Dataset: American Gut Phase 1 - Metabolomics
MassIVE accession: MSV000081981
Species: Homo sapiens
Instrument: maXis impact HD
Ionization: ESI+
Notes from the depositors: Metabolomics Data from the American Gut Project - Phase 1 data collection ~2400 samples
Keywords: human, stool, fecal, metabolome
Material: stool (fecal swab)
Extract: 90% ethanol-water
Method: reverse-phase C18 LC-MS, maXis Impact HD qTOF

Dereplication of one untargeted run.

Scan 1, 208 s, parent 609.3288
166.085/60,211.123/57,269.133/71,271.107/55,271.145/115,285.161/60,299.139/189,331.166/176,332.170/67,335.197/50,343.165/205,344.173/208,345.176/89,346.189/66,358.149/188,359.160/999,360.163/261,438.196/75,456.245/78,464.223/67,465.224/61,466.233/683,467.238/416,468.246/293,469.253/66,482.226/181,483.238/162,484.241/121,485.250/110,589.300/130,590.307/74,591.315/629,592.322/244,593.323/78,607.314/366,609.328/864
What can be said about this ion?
Ion C33H45N4O7+, likely [M+H]+ of C33H44N4O7; structure open. Class: Tetrapyrroles and derivatives. Confidence 0.97.
Peak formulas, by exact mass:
166.085 C9H12NO2+
211.123 C14H15N2+
269.133 C9H21N2O7+
271.107 C15H15N2O3+
299.139 C20H17N3+•
331.166 C21H21N3O+•
335.197 C18H27N2O4+
343.165 C22H21N3O+•
344.173 C22H22N3O+
346.189 C22H24N3O+
358.149 C19H22N2O5+•
359.160 C19H23N2O5+
465.224 C28H33O6+
467.238 C26H33N3O5+•
468.246 C26H34N3O5+
482.226 C26H32N3O6+
483.238 C31H33NO4+•
484.241 C26H34N3O6+
485.250 C28H37O7+
591.315 C33H43N4O6+ (loss of H2O)
609.328 C33H45N4O7+ precursor

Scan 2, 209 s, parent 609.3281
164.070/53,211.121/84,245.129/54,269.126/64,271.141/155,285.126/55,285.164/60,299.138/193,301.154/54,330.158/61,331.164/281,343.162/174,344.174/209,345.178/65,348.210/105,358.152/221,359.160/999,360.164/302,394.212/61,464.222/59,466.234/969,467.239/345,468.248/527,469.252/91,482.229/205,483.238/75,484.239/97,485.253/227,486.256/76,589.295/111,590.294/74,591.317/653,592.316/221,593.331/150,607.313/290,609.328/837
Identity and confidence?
Ion C33H45N4O7+, likely [M+H]+ of C33H44N4O7; structure open. Class: Tetrapyrroles and derivatives. Confidence 0.97.
Peak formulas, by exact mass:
164.070 C9H10NO2+
211.121 C14H15N2+
269.126 C16H17N2O2+
271.141 C13H21NO5+•
285.126 C21H17O+
285.164 C10H25N2O7+
299.138 C17H19N2O3+
301.154 C17H21N2O3+
330.158 C21H20N3O+
331.164 C18H23N2O4+
343.162 C19H23N2O4+
344.174 C22H22N3O+
348.210 C15H30N3O6+
358.152 C22H20N3O2+
359.160 C19H23N2O5+
394.212 C23H28N3O3+
464.222 C31H30NO3+
482.229 C31H32NO4+
485.253 C28H37O7+
591.317 C33H43N4O6+ (loss of H2O)
609.328 C33H45N4O7+ precursor

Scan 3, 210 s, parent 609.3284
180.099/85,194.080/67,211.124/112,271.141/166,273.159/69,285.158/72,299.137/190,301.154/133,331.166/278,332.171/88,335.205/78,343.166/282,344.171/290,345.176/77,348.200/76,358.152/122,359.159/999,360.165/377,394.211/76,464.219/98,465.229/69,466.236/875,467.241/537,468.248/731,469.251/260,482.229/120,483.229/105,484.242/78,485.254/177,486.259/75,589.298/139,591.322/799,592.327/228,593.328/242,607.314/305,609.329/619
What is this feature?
Ion C33H45N4O7+, likely [M+H]+ of C33H44N4O7; structure open. Class: Tetrapyrroles and derivatives. Confidence 0.97.
Peak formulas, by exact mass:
194.080 C10H12NO3+
271.141 C13H21NO5+•
273.159 C16H21N2O2+
285.158 C17H21N2O2+
299.137 C17H19N2O3+
301.154 C17H21N2O3+
344.171 C19H24N2O4+•
348.200 C16H30NO7+
358.152 C22H20N3O2+
359.159 C19H23N2O5+
394.211 C23H28N3O3+
464.219 C31H30NO3+
466.236 C31H32NO3+
467.241 C28H35O6+
484.242 C26H34N3O6+
485.254 C31H35NO4+•
609.329 C33H45N4O7+ precursor

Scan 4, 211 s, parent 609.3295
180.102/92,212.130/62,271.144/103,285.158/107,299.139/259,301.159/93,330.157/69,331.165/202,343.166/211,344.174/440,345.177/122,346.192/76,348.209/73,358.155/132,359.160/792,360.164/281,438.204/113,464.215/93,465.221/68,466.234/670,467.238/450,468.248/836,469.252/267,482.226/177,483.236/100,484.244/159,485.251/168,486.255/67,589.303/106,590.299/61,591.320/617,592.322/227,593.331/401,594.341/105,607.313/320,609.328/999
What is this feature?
Ion C33H45N4O7+, likely [M+H]+ of C33H44N4O7; structure open. Class: Tetrapyrroles and derivatives. Confidence 0.96.
Peak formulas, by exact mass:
285.158 C17H21N2O2+
299.139 C17H19N2O3+
331.165 C18H23N2O4+
344.174 C22H22N3O+
359.160 C19H23N2O5+
438.204 C26H30O6+•
464.215 C26H30N3O5+
466.234 C31H32NO3+
467.238 C26H33N3O5+•
468.248 C26H34N3O5+
482.226 C26H32N3O6+
483.236 C28H35O7+
485.251 C28H37O7+
609.328 C33H45N4O7+ precursor

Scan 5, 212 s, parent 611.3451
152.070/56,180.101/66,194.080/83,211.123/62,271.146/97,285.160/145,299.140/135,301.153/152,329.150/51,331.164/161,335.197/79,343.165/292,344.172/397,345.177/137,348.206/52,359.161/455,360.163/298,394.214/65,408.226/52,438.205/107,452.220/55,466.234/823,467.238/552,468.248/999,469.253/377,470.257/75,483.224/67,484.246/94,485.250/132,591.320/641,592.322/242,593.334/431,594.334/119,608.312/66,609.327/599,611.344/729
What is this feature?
Ion C33H47N4O7+, likely [M+H]+ of C33H46N4O7; structure open. Class: Tetrapyrroles and derivatives. Confidence 0.94.
Peak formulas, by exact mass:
152.070 C8H10NO2+
180.101 C10H14NO2+
194.080 C10H12NO3+
211.123 C14H15N2+
271.146 C21H19+
301.153 C17H21N2O3+
329.150 C18H21N2O4+
331.164 C18H23N2O4+
335.197 C18H27N2O4+
343.165 C19H23N2O4+
344.172 C19H24N2O4+•
348.206 C22H26N3O+
360.163 C14H24N4O7+•
408.226 C24H30N3O3+
452.220 C30H30NO3+
466.234 C31H32NO3+
467.238 C26H33N3O5+•
483.224 C30H31N2O4+
484.246 C31H34NO4+
485.250 C28H37O7+
593.334 C33H45N4O6+ (loss of H2O)
611.344 C33H47N4O7+ precursor
Candidates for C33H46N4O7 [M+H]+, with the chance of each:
7% CCC1C(C=C2NC(Cc3[nH]c(CC4NC(=O)C(C(C)O)=C4C)c(C)c3CCC(=O)O)=C(CCC(=O)O)C2C)NC(=O)C1C
5% CC=C1C(O)NC(Cc2[nH]c(C=c3[nH]c(=C(O)C4NC(=O)C(C)C4CC)c(C)c3CCC(=O)O)c(CCC(=O)O)c2C)C1C
88% something else

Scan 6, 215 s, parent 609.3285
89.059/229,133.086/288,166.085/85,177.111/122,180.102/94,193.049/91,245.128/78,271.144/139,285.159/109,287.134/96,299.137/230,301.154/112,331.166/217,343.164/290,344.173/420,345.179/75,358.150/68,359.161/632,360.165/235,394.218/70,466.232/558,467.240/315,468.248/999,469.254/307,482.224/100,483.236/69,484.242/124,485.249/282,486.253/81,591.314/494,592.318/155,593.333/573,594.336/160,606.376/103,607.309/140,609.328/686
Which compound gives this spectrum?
Ion C33H45N4O7+, likely [M+H]+ of C33H44N4O7; structure open. Class: Tetrapyrroles and derivatives. Confidence 0.91.
Peak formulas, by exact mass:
166.085 C9H12NO2+
245.128 C14H17N2O2+
271.144 C16H19N2O2+
285.159 C17H21N2O2+
287.134 C11H19N4O5+
299.137 C17H19N2O3+
301.154 C17H21N2O3+
343.164 C19H23N2O4+
344.173 C22H22N3O+
345.179 C19H25N2O4+
466.232 C26H32N3O5+
467.240 C28H35O6+
468.248 C26H34N3O5+
482.224 C26H32N3O6+
483.236 C28H35O7+
484.242 C26H34N3O6+
485.249 C26H35N3O6+•
591.314 C33H43N4O6+ (loss of H2O)
609.328 C33H45N4O7+ precursor
Candidates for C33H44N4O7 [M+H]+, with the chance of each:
15% C=CC1=C(C)C(Cc2[nH]c(Cc3[nH]c(CC4NC(=O)C(C)C4CCO)c(C)c3CCC(=O)O)c(CCC(=O)O)c2C)NC1=O
3% C=CC1=C(C)C(C(O)C2NC(=Cc3[nH]c(CC4NC(=O)C(C)C4CC)c(C)c3CCC(=O)O)C(CCC(=O)O)=C2C)NC1=O (in silico)
82% something else

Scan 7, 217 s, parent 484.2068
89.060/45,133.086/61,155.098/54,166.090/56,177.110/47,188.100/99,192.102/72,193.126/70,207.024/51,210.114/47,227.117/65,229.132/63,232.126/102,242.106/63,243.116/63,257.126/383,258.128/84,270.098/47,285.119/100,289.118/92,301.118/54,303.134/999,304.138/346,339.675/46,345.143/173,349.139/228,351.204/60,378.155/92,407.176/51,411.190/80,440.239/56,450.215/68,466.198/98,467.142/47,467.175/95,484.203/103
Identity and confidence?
Unknown.

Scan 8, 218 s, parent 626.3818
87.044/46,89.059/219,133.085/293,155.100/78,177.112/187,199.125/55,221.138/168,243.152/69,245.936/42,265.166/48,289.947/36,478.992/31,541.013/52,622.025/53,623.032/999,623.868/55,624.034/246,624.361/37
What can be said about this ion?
No confident match or formula.

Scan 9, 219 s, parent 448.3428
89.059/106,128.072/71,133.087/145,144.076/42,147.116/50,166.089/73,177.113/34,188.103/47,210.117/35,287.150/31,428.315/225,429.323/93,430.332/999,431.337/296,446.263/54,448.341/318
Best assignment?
Composition C27H46NO4+; not identified further. Class: Steroids and steroid derivatives. Confidence 1.00.
Peak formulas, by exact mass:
147.116 C11H15+
430.332 C27H44NO3+ (loss of H2O)
448.341 C27H46NO4+ precursor

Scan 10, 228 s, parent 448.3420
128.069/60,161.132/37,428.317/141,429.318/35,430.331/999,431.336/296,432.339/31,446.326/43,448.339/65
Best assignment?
Composition C27H46NO4+; not identified further. Class: Steroids and steroid derivatives. Confidence 1.00.
Peak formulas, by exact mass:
128.069 C6H10NO2+
430.331 C27H44NO3+ (loss of H2O)
448.339 C27H46NO4+ precursor

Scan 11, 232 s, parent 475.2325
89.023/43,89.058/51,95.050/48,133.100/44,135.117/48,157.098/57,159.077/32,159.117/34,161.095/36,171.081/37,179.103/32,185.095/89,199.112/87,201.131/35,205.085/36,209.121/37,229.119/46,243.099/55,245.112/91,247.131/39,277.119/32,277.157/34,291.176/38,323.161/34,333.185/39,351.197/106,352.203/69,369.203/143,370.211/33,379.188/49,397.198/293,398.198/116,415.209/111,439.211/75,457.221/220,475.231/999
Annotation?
Composition C26H35O8+; not identified further. Confidence 0.97.
Peak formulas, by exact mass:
89.023 C3H5O3+
133.100 C10H13+
135.117 C10H15+
159.117 C12H15+
161.095 C11H13O+
185.095 C13H13O+
205.085 C12H13O3+
247.131 C15H19O3+
277.157 C20H21O+
323.161 C21H23O3+
352.203 C23H28O3+•
369.203 C23H29O4+
370.211 C23H30O4+•
379.188 C24H27O4+ (loss of C2H8O4)
397.198 C24H29O5+ (loss of C2H6O3)
415.209 C24H31O6+ (loss of C2H4O2)
439.211 C26H31O6+ (loss of 2 H2O)
457.221 C26H33O7+ (loss of H2O)
475.231 C26H35O8+ precursor

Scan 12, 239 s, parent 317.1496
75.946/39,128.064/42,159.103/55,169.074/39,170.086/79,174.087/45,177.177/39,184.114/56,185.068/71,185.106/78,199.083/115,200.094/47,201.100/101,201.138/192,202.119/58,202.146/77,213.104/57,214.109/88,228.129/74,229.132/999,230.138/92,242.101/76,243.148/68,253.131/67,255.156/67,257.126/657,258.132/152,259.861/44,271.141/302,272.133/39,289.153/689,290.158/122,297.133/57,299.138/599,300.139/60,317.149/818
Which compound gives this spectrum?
Ion C17H21N2O4+, likely [M+H]+ of C17H20N2O4; structure open. Class: Tetrapyrroles and derivatives. Confidence 0.80.
Peak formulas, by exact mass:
185.106 C12H13N2+
199.083 C9H13NO4+•
201.138 C13H17N2+
229.132 C14H17N2O+ (loss of C3H4O3)
243.148 C15H19N2O+ (loss of C2H2O3)
257.126 C15H17N2O2+ (loss of C2H4O2)
271.141 C16H19N2O2+ (loss of CH2O2)
289.153 C16H21N2O3+ (loss of CO)
299.138 C17H19N2O3+ (loss of H2O)
317.149 C17H21N2O4+ precursor
Candidates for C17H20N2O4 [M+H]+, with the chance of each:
11% CCC1=C(C)C(=O)NC1=Cc1[nH]c(C=O)c(CCC(=O)O)c1C (in silico)
5% CCC1=C(C)C(=Cc2[nH]c(C=O)c(CCC(=O)O)c2C)NC1=O (in silico)
84% something else

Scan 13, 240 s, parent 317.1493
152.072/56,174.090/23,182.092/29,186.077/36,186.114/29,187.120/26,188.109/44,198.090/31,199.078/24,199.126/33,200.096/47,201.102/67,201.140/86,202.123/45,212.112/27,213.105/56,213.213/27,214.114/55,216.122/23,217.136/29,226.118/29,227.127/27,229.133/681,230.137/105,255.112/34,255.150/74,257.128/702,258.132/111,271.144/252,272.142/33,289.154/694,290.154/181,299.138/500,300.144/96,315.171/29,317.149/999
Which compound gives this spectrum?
Ion C17H21N2O4+, likely [M+H]+ of C17H20N2O4; structure open. Class: Tetrapyrroles and derivatives. Confidence 0.82.
Peak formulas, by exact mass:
198.090 C13H12NO+
201.102 C12H13N2O+
229.133 C14H17N2O+ (loss of C3H4O3)
255.112 C15H15N2O2+ (loss of C2H6O2)
257.128 C15H17N2O2+ (loss of C2H4O2)
271.144 C16H19N2O2+ (loss of CH2O2)
289.154 C16H21N2O3+ (loss of CO)
299.138 C17H19N2O3+ (loss of H2O)
317.149 C17H21N2O4+ precursor
Candidates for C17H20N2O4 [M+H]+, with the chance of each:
11% CCC1=C(C)C(=O)NC1=Cc1[nH]c(C=O)c(CCC(=O)O)c1C (in silico)
5% CCC1=C(C)C(=Cc2[nH]c(C=O)c(CCC(=O)O)c2C)NC1=O (in silico)
84% something else

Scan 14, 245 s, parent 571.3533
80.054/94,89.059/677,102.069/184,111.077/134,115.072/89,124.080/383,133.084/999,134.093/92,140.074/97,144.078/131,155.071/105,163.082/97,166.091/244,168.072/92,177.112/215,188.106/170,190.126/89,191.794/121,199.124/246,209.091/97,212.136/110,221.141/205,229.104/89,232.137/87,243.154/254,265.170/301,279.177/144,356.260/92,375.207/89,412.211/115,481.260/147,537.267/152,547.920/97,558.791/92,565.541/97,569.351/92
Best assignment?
No annotation.

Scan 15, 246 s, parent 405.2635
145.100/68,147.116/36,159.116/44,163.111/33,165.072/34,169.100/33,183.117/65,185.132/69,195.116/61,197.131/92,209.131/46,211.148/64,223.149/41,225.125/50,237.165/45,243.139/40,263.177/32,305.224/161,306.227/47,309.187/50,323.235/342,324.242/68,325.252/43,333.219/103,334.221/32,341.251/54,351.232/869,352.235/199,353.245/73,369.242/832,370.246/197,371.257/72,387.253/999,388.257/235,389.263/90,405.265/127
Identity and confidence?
[M+H]+, C24H36O5, CC(CCC(=O)O)C1CCC2C3C(=O)CC4CC(O)CCC4(C)C3CC(=O)C12C, 3a-7,12-diketo-cholanic-acid [level 2]. (Steroids and steroid derivatives).
Peak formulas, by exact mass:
185.132 C14H17+
195.116 C15H15+
197.131 C15H17+
211.148 C16H19+
305.224 C23H29+
323.235 C23H31O+ (loss of CH6O4)
333.219 C24H29O+ (loss of H8O4)
351.232 C24H31O2+ (loss of 3 H2O)
369.242 C24H33O3+ (loss of 2 H2O)
405.265 C24H37O5+ precursor

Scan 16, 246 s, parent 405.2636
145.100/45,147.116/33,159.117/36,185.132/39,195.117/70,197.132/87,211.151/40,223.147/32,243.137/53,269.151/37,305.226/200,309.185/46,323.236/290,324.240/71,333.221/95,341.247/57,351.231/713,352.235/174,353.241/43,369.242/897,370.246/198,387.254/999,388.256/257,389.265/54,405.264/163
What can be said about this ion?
3a-7,12-diketo-cholanic-acid, C24H36O5, [M+H]+, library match (level 2). SMILES C1C(=O)C2(C)C(C(C)CCC(=O)O)CCC2C2C(=O)CC3CC(O)CCC3(C)C12. (Steroids and steroid derivatives).
Peak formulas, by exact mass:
185.132 C14H17+
195.117 C15H15+
197.132 C15H17+
243.137 C16H19O2+
305.226 C23H29+
323.236 C23H31O+ (loss of CH6O4)
333.221 C24H29O+ (loss of H8O4)
341.247 C23H33O2+ (loss of CH2O2 + H2O)
351.231 C24H31O2+ (loss of 3 H2O)
369.242 C24H33O3+ (loss of 2 H2O)
405.264 C24H37O5+ precursor

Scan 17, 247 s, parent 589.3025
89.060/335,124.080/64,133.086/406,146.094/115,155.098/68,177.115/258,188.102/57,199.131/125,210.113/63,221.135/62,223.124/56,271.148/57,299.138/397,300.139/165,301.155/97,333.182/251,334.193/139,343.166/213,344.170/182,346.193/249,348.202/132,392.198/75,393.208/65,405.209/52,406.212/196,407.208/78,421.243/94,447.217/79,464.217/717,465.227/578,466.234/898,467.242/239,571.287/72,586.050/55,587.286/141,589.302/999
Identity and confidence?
Ion C33H41N4O6+, likely [M+H]+ of C33H40N4O6; structure open. Class: Tetrapyrroles and derivatives. Confidence 0.94.
Peak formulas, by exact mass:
188.102 C7H14N3O3+
199.131 C11H19O3+
271.148 C21H19+
299.138 C17H19N2O3+
301.155 C17H21N2O3+
334.193 C23H26O2+•
343.166 C22H21N3O+•
344.170 C19H24N2O4+•
348.202 C19H28N2O4+•
392.198 C28H26NO+
407.208 C28H27N2O+
421.243 C21H33N4O5+
464.217 C26H30N3O5+
571.287 C33H39N4O5+ (loss of H2O)
589.302 C33H41N4O6+ precursor

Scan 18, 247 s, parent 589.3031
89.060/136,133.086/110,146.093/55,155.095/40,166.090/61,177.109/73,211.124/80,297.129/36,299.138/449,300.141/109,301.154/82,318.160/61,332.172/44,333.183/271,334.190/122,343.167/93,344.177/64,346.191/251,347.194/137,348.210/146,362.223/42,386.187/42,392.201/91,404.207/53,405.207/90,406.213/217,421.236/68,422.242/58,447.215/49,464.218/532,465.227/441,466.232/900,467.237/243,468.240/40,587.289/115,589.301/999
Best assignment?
Ion C33H41N4O6+, likely [M+H]+ of C33H40N4O6; structure open. Class: Tetrapyrroles and derivatives. Confidence 0.93.
Peak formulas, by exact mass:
299.138 C17H19N2O3+
301.154 C17H21N2O3+
333.183 C23H25O2+
334.190 C21H24N3O+
343.167 C24H23O2+
346.191 C22H24N3O+
347.194 C19H27N2O4+
348.210 C15H30N3O6+
405.207 C29H27NO+•
406.213 C29H28NO+
422.242 C25H32N3O3+
447.215 C28H31O5+
466.232 C26H32N3O5+
589.301 C33H41N4O6+ precursor
Candidates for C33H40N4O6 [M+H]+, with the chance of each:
12% CC=C1C(=CC2=NC(=Cc3[nH]c(CC4NC(=O)C(CC)=C4C)c(C)c3CCC(=O)O)C(CCC(=O)O)=C2C)NC(=O)C1C (in silico)
88% something else
